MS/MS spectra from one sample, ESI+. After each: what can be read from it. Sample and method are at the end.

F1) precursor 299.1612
299.1630: 1645 [C12H28O6P+ precursor], 200.0756: 443, 199.0723: 9999 [C6H16O5P+], 143.0098: 2678 [C2H8O5P+], 124.9993: 672, 101.0955: 4191 [C6H13O+], 98.9836: 1141 [H4O4P+], 83.0850: 2617 [C6H11+], 57.0695: 1980 [C4H9+], 55.0538: 847 [C4H7+]
ID: [M+H]+, C12H27O6P, CCCCOCCOP(=O)(O)OCCOCCCC, Bis(2-butoxyethyl) hydrogen phosphate [level 2]. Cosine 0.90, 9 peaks. Observed at 339 s.

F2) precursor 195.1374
195.1371: 9999 [C12H19O2+ precursor], 177.1269: 3103 [C12H17O+ (loss of H2O)], 153.0906: 1400 [C9H13O2+ (loss of C3H6)], 149.1320: 886 [C11H17+ (loss of CH2O2)], 137.0957: 8891 [C9H13O+ (loss of C3H6O)], 135.1165: 1466 [C10H15+ (loss of C2H4O2)], 121.1007: 2446 [C9H13+ (loss of C3H6O2)], 111.0800: 818 [C7H11O+ (loss of C5H8O)], 85.0643: 356 [C5H9O+]
ID: Composition C12H19O2+; not identified further. Observed at 359 s.

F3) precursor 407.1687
407.1667: 9999 [C21H27O8+ precursor], 389.1976: 652, 389.1577: 1180 [C21H25O7+ (loss of H2O)], 375.1431: 679 [C20H23O7+ (loss of CH4O)], 371.1468: 416 [C21H23O6+ (loss of 2 H2O)], 361.1641: 918 [C20H25O6+ (loss of CH2O2)], 357.1312: 525 [C20H21O6+ (loss of CH6O2)], 347.1481: 960 [C19H23O6+ (loss of C2H4O2)], 343.1884: 437, 343.1527: 647 [C20H23O5+ (loss of CH2O2 + H2O)], 329.1728: 509 [C20H25O4+ (loss of CH2O4)], 329.1373: 954 [C19H21O5+ (loss of C2H6O3)], 315.1581: 580 [C19H23O4+ (loss of C2H4O4)], 315.1221: 450 [C18H19O5+ (loss of C3H8O3)], 301.1417: 976 [C18H21O4+], 297.1469: 402 [C19H21O3+], 287.1259: 476 [C17H19O4+], 283.1312: 635 [C18H19O3+], 269.1525: 440 [C18H21O2+], 269.1158: 511 [C17H17O3+], 255.1368: 395 [C17H19O2+], 241.1224: 482
ID: Ion C21H27O8+, likely [M+H]+ of C21H26O8; structure open. Observed at 364 s.

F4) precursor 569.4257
569.4226: 2856 [C30H57N4O6+ precursor], 485.3680: 3440 [C25H49N4O5+ (loss of C5H8O)], 468.3411: 3928 [C25H46N3O5+], 467.3573: 2060 [C25H47N4O4+], 454.3253: 1058 [C24H44N3O5+], 372.2844: 5165 [C19H38N3O4+], 355.2578: 5942 [C19H35N2O4+], 354.2736: 2448 [C19H36N3O3+], 341.2421: 3823 [C18H33N2O4+], 340.2577: 512 [C18H34N3O3+], 322.2477: 869 [C18H32N3O2+], 311.2318: 809 [C17H31N2O3+], 310.2472: 1006 [C17H32N3O2+], 259.2004: 2673 [C13H27N2O3+], 242.1742: 5644 [C13H24NO3+], 241.1902: 977 [C13H25N2O2+], 228.1587: 3171 [C12H22NO3+], 227.1737: 511 [C12H23N2O2+], 209.1637: 1078 [C12H21N2O+], 197.1643: 778 [C11H21N2O+], 129.0910: 726 [C7H13O2+], 114.0908: 9999 [C6H12NO+]
ID: Ion C30H57N4O6+, likely [M+H]+ of C30H56N4O6; structure open. Likely class: Fatty Acyls. Observed at 372 s.
Possible structures for C30H56N4O6 [M+H]+ (probability): CCCCC(=O)NCCCCCC(=O)NCCCCCC(=O)NCCCCCC(=O)NCCCCCC(=O)OC (in silico) (0.14); none of these (0.86)

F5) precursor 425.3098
379.1967: 458, 365.1795: 447, 175.1320: 1393 [C9H19O3+], 117.0906: 8632 [C6H13O2+], 115.0749: 742 [C6H11O2+], 99.0796: 622 [C6H11O+], 59.0488: 9999 [C3H7O+], 57.0330: 537 [C3H5O+]
ID: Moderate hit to PPG (7), O(CC(C)O)C(C)COC(C)COC(C)COC(C)COC(C)COC(C)CO; C21H44O8 as [M+H]+. The formula is firmer than the structure. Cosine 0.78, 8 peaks. Observed at 377 s.

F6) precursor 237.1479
237.1477: 3163 [C14H21O3+ precursor], 219.1359: 853, 209.1320: 655, 209.0958: 682, 195.1011: 1822 [C11H15O3+ (loss of C3H6)], 179.1059: 9999 [C11H15O2+ (loss of C3H6O)], 177.1268: 1057 [C12H17O+ (loss of C2H4O2)], 177.0905: 852 [C11H13O2+ (loss of C3H8O)], 167.1059: 651 [C10H15O2+ (loss of C4H6O)], 159.1165: 538 [C12H15+ (loss of C2H6O3)], 137.0956: 1817 [C9H13O+], 113.0591: 1503 [C6H9O2+]
ID: Composition C14H21O3+; not identified further. Observed at 388 s.

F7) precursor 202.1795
202.1796: 9470 [C11H24NO2+ precursor], 185.1531: 7545 [C11H21O2+ (loss of NH3)], 184.1691: 3534 [C11H22NO+ (loss of H2O)], 142.1222: 735 [C8H16NO+ (loss of C3H8O)], 141.1270: 3694 [C9H17O+ (loss of C2H7NO)], 123.1164: 1188 [C9H15+ (loss of C2H9NO2)], 81.0694: 914 [C6H9+], 71.0851: 1510 [C5H11+], 62.0597: 9999 [C2H8NO+], 57.0695: 608 [C4H9+]
ID: Composition C11H24NO2+; not identified further. Observed at 401 s.

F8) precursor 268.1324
268.1322: 9999 [C17H18NO2+ precursor], 250.1219: 2020 [C17H16NO+ (loss of H2O)], 209.0952: 145 [C15H13O+ (loss of C2H5NO)], 207.0797: 715 [C15H11O+ (loss of C2H7NO)], 195.0799: 84 [C14H11O+ (loss of C3H7NO)], 181.1006: 1326 [C14H13+ (loss of C3H5NO2)], 88.0388: 172 [C3H6NO2+]
ID: Ion C17H18NO2+, likely [M+H]+ of C17H17NO2; structure open. Observed at 401 s.

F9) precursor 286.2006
286.1988: 2275 [C15H28NO4+ precursor], 230.1376: 1223 [C11H20NO4+ (loss of C4H8)], 225.1471: 438 [C13H21O3+ (loss of C2H7NO)], 212.1275: 420 [C11H18NO3+ (loss of C4H10O)], 200.1273: 8051 [C10H18NO3+ (loss of C5H10O)], 183.1372: 1399 [C11H19O2+], 182.1169: 9999 [C10H16NO2+], 169.0853: 4426 [C9H13O3+], 157.0853: 829 [C8H13O3+], 144.0651: 796 [C6H10NO3+], 127.0748: 5912 [C7H11O2+], 126.0545: 544 [C6H8NO2+], 62.0596: 1333 [C2H8NO+]
ID: Composition C15H28NO4+; not identified further. Observed at 402 s.

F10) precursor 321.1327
321.1308: 3059 [C17H21O6+ precursor], 303.1581: 543, 289.1061: 9921 [C16H17O5+ (loss of CH4O)], 275.1623: 450, 261.1466: 500, 217.0488: 9999 [C12H9O4+]
ID: Ion C17H21O6+, likely [M+H]+ of C17H20O6; structure open. Observed at 408 s.

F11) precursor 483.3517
465.1888: 487, 233.1732: 431 [C12H25O4+], 175.1319: 1952 [C9H19O3+], 117.0904: 9501 [C6H13O2+], 115.0748: 1149 [C6H11O2+], 99.0798: 510 [C6H11O+], 59.0487: 9999 [C3H7O+], 57.0337: 556 [C3H5O+]
ID: [M+H]+ of C24H50O9. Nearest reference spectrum PPG (8), C(C)(COC(C)COC(C)COC(C)CO)OCC(C)OCC(C)OCC(C)OCC(C)O; the fit is partial, so an isomer is as likely. Belongs to Organooxygen compounds. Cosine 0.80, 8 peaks. Observed at 416 s.

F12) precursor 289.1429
289.1437: 9999 [C17H21O4+ precursor], 271.1321: 4340 [C17H19O3+ (loss of H2O)], 253.1215: 1413 [C17H17O2+ (loss of 2 H2O)], 243.1371: 1011 [C16H19O2+ (loss of CH2O2)], 239.1059: 366 [C16H15O2+ (loss of CH6O2)], 231.1009: 951 [C14H15O3+ (loss of C3H6O)], 229.1216: 3459 [C15H17O2+ (loss of C2H4O2)], 228.1136: 491 [C15H16O2+•], 227.1061: 351 [C15H15O2+ (loss of C2H6O2)], 221.0954: 1339 [C16H13O+ (loss of CH8O3)], 213.0903: 945 [C14H13O2+ (loss of C3H8O2)], 211.1112: 451 [C15H15O+ (loss of C2H6O3)], 203.1060: 362 [C13H15O2+ (loss of C4H6O2)], 201.0907: 379 [C13H13O2+ (loss of C4H8O2)], 197.0955: 936 [C14H13O+ (loss of C3H8O3)], 193.1005: 492 [C15H13+ (loss of C2H8O4)], 189.0904: 386 [C12H13O2+], 175.0748: 447 [C11H11O2+], 153.0543: 479 [C8H9O3+], 147.0800: 1235 [C10H11O+], 139.0748: 468 [C8H11O2+], 137.0593: 3242 [C8H9O2+]
ID: Ion formula probably C17H21O4+. Observed at 439 s.

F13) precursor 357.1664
257.0777: 947 [C8H18O7P+], 213.0515: 1777 [C6H14O6P+], 201.0151: 1277 [C4H10O7P+], 183.0047: 962 [C4H8O6P+], 156.9891: 9999 [C2H6O6P+], 138.9786: 2252 [C2H4O5P+], 124.9993: 1705 [C2H6O4P+], 98.9836: 447 [H4O4P+], 83.0850: 454 [C6H11+], 57.0701: 402 [C4H9+]
ID: Ion C14H30O8P+, likely [M+H]+ of C14H29O8P; structure open. Observed at 444 s.

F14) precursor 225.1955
225.1955: 9999 [C13H25N2O+ precursor], 143.1176: 205 [C7H15N2O+ (loss of C6H10)], 100.1116: 1214 [C6H14N+], 83.0850: 52 [C6H11+]
ID: Dicyclohexylurea, O=C(NC1CCCCC1)NC1CCCCC1; C13H24N2O, [M+H]+. No standard was run. Likely class: Organic carbonic acids and derivatives. Observed at 453 s.
Possible structures for C13H24N2O [M+H]+ (probability): Dicyclohexylurea, O=C(NC1CCCCC1)NC1CCCCC1 (0.98); none of these (0.02)

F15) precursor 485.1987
480.0015: 643, 467.2440: 1214, 467.2050: 1008, 441.2246: 670, 439.2523: 661, 407.1872: 747, 385.1454: 2607 [C16H26NaO9+], 381.1500: 6696 [C17H26NaO8+], 365.1751: 754, 361.1820: 698 [C15H30NaO8+], 353.1765: 765, 299.1089: 7448 [C12H20NaO7+], 295.1141: 9999 [C13H20NaO6+], 291.1371: 647, 281.0983: 1407 [C12H18NaO6+], 217.1223: 682 [C14H17O2+], 213.0730: 1677 [C8H14NaO5+], 209.0777: 2779 [C9H14NaO4+], 195.0620: 1748 [C8H12NaO4+], 161.0957: 851 [C11H13O+], 133.1011: 730 [C10H13+], 53.9127: 1223
ID: Ion C21H34NaO11+, likely [M+Na]+ of C21H34O11; structure open. Likely class: Carboxylic acids and derivatives. Observed at 454 s.
Possible structures for C21H34O11 [M+Na]+ (probability): COC(=O)CC(C)OC(=O)CC(C)OC(=O)CC(C)OC(=O)CC(C)OC(=O)CC(C)O (in silico) (0.23); none of these (0.77)

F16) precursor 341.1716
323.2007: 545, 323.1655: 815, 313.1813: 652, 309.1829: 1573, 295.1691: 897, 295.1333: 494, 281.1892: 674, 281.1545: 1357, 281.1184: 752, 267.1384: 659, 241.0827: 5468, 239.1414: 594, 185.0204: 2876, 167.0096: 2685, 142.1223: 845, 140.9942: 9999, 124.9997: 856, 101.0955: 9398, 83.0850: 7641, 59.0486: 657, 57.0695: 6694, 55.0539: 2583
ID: No annotation. Observed at 457 s.

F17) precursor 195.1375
195.1373: 9999 [C12H19O2+ precursor], 177.1268: 294 [C12H17O+ (loss of H2O)], 167.1426: 551 [C11H19O+ (loss of CO)], 159.1164: 150 [C12H15+ (loss of 2 H2O)], 153.1270: 179 [C10H17O+ (loss of C2H2O)], 149.1321: 183 [C11H17+ (loss of CH2O2)], 139.0749: 2842 [C8H11O2+ (loss of C4H8)], 127.0749: 1214 [C7H11O2+ (loss of C5H8)], 111.0800: 410 [C7H11O+ (loss of C5H8O)], 57.0695: 499 [C4H9+]
ID: Composition C12H19O2+; not identified further. Observed at 464 s.

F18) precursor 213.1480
213.1481: 4498 [C12H21O3+ precursor], 195.1374: 8734 [C12H19O2+ (loss of H2O)], 185.0955: 574, 171.1374: 778 [C10H19O2+ (loss of C2H2O)], 139.0751: 1013 [C8H11O2+ (loss of C4H10O)], 127.0750: 9999 [C7H11O2+ (loss of C5H10O)], 57.0701: 2227 [C4H9+]
ID: Composition C12H21O3+; not identified further. Observed at 465 s.

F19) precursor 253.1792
253.1790: 3786 [C15H25O3+ precursor], 235.1683: 5541 [C15H23O2+ (loss of H2O)], 225.1267: 611, 217.1578: 9999 [C15H21O+ (loss of 2 H2O)], 199.1473: 984, 193.1579: 4817 [C13H21O+ (loss of C2H4O2)], 189.1631: 925, 177.1267: 3062 [C12H17O+ (loss of C3H8O2)], 175.1474: 3082 [C13H19+ (loss of C2H6O3)], 175.1111: 948 [C12H15O+ (loss of C3H10O2)], 173.1320: 644 [C13H17+ (loss of C2H8O3)], 159.1161: 2122 [C12H15+ (loss of C3H10O3)], 149.1315: 834 [C11H17+], 137.0956: 1386 [C9H13O+], 135.0799: 2383 [C9H11O+], 125.0954: 2303 [C8H13O+], 121.1007: 757 [C9H13+], 111.0798: 870 [C7H11O+], 111.0434: 811 [C6H7O2+], 109.1004: 999 [C8H13+], 107.0849: 1516 [C8H11+], 83.0850: 693 [C6H11+]
ID: Level 3: related to the [M+H-H2O]+ ion of 5-hydroxyculmorin, CC1(C)C(O)CCC2(C)C3C(O)CC2(C)C(O)C31, with +O (+15.9949 Da). Ion formula C15H25O3+. The link is tentative. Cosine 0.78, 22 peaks. Observed at 471 s.

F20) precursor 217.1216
217.1225: 9999 [C14H17O2+ precursor], 199.1472: 324, 199.1109: 1533 [C14H15O+ (loss of H2O)], 199.0751: 350, 189.1266: 1285 [C13H17O+ (loss of CO)], 189.0907: 417 [C12H13O2+ (loss of C2H4)], 175.1475: 313, 175.1112: 870 [C12H15O+ (loss of C2H2O)], 175.0747: 409 [C11H11O2+ (loss of C3H6)], 173.1319: 443 [C13H17+ (loss of CO2)], 171.1164: 1298 [C13H15+ (loss of CH2O2)], 161.0958: 353 [C11H13O+ (loss of C3H4O)], 159.1161: 513 [C12H15+ (loss of C2H2O2)], 157.1007: 1406 [C12H13+ (loss of C2H4O2)], 157.0409: 1183, 135.0798: 660 [C9H11O+ (loss of C5H6O)], 133.1008: 274 [C10H13+ (loss of C4H4O2)], 111.1162: 281, 111.0434: 636 [C6H7O2+], 109.0643: 394 [C7H9O+], 97.1004: 451 [C7H13+], 77.0050: 335
ID: Composition C14H17O2+; not identified further. Observed at 478 s.

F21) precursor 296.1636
296.1635: 9999 [C19H22NO2+ precursor], 278.2158: 151, 278.1531: 1161 [C19H20NO+ (loss of H2O)], 237.1263: 181 [C17H17O+ (loss of C2H5NO)], 235.1109: 1171 [C17H15O+ (loss of C2H7NO)], 223.1106: 224 [C16H15O+ (loss of C3H7NO)], 209.1318: 2273 [C16H17+ (loss of C3H5NO2)], 196.1322: 202 [C11H18NO2+], 190.0860: 133 [C11H12NO2+], 181.1001: 103 [C14H13+], 167.0849: 298 [C13H11+], 88.0393: 105 [C3H6NO2+]
ID: Composition C19H22NO2+; not identified further. Observed at 480 s.

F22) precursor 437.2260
437.2263: 9999 [C18H39NaO8P+ precursor], 338.1414: 679, 337.1379: 5356 [C12H27NaO7P+], 321.1431: 620 [C12H27NaO6P+], 237.0493: 1262 [C6H15NaO6P+], 221.0545: 788 [C6H15NaO5P+], 219.0388: 965 [C6H13NaO5P+], 203.0439: 283 [C6H13NaO4P+], 157.0832: 1026 [C6H14NaO3+], 146.9814: 1058 [C2H5NaO4P+]
ID: Ion C18H39NaO8P+, likely [M+Na]+ of C18H39O8P; structure open. Likely class: Organic phosphoric acids and derivatives. Observed at 482 s.
Possible structures for C18H39O8P [M+Na]+ (probability): bis(2-butoxyethyl) 2-(4-hydroxybutoxy)ethyl phosphate, CCCCOCCOP(=O)(OCCOCCCC)OCCOCCCCO (0.36); bis(2-butoxyethyl) 2-(3-hydroxybutoxy)ethyl phosphate, CCCCOCCOP(=O)(OCCOCCCC)OCCOCCC(C)O (0.25); bis(2-butoxyethyl) 2-(2-hydroxybutoxy)ethyl phosphate, CCCCOCCOP(=O)(OCCOCCCC)OCCOCC(O)CC (in silico) (0.04); none of these (0.35)

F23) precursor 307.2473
289.1804: 410, 173.1530: 2556 [C10H21O2+], 157.1217: 577 [C9H17O2+], 117.0905: 2140 [C6H13O2+], 115.1112: 2495 [C7H15O+], 59.0487: 9999 [C3H7O+], 57.0701: 715 [C4H9+]
ID: Ion C16H35O5+, likely [M+H]+ of C16H34O5; structure open. Likely class: Organooxygen compounds. Observed at 487 s.
Possible structures for C16H34O5 [M+H]+ (probability): 3-[3-[3-(3-butoxypropoxy)propoxy]propoxy]propan-1-ol, CCCCOCCCOCCCOCCCOCCCO (0.23); CCCCOCC(C)OCC(C)OCC(C)OCC(C)O (0.13); none of these (0.64)

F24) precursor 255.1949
255.1931: 624 [C15H27O3+ precursor], 237.1842: 9999 [C15H25O2+ (loss of H2O)], 237.1078: 511, 227.1421: 853, 219.1736: 4411 [C15H23O+ (loss of 2 H2O)], 209.1155: 1284, 201.1631: 955 [C15H21+ (loss of 3 H2O)], 191.1788: 5625 [C14H23+ (loss of CH2O2 + H2O)], 179.1425: 1815 [C12H19O+ (loss of C3H8O2)], 177.1632: 2098 [C13H21+ (loss of C2H6O3)], 177.1268: 966 [C12H17O+ (loss of C3H10O2)], 175.1475: 779 [C13H19+ (loss of C2H8O3)], 161.1320: 1280 [C12H17+ (loss of C3H10O3)], 151.1110: 784 [C10H15O+], 135.1163: 790 [C10H15+], 123.1163: 506 [C9H15+], 121.1006: 923 [C9H13+], 113.0592: 868 [C6H9O2+], 111.0799: 537 [C7H11O+], 109.1007: 2580 [C8H13+], 107.0850: 1284 [C8H11+], 95.0851: 737 [C7H11+]
ID: Composition C15H27O3+; not identified further. Observed at 492 s.

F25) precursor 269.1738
269.1707: 3745 [C15H25O4+ precursor], 251.1630: 4028 [C15H23O3+ (loss of H2O)], 233.1527: 2527 [C15H21O2+ (loss of 2 H2O)], 209.1527: 5834 [C13H21O2+ (loss of C2H4O2)], 205.1578: 2347 [C14H21O+ (loss of CH2O2 + H2O)], 195.1009: 1643 [C11H15O3+ (loss of C4H10O)], 191.1421: 1156 [C13H19O+ (loss of C2H6O3)], 187.1474: 1041 [C14H19+ (loss of CH6O4)], 181.1581: 1224 [C12H21O+ (loss of C3H4O3)], 181.0853: 2790 [C10H13O3+ (loss of C5H12O)], 165.1631: 9999 [C12H21+], 163.1475: 4304 [C12H19+], 153.0904: 2524 [C9H13O2+], 151.1476: 2492 [C11H19+], 139.0748: 2168 [C8H11O2+], 137.0955: 1842 [C9H13O+], 135.0799: 1190 [C9H11O+], 123.1163: 3100 [C9H15+], 109.1006: 3537 [C8H13+], 95.0849: 3349 [C7H11+], 85.1006: 1149 [C6H13+], 71.0851: 1339 [C5H11+]
ID: Composition C15H25O4+; not identified further. Observed at 498 s.

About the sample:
Source given for the study: environmental samples
Instrument: Q Exactive
Material: deep seawater dissolved organic matter
Setting: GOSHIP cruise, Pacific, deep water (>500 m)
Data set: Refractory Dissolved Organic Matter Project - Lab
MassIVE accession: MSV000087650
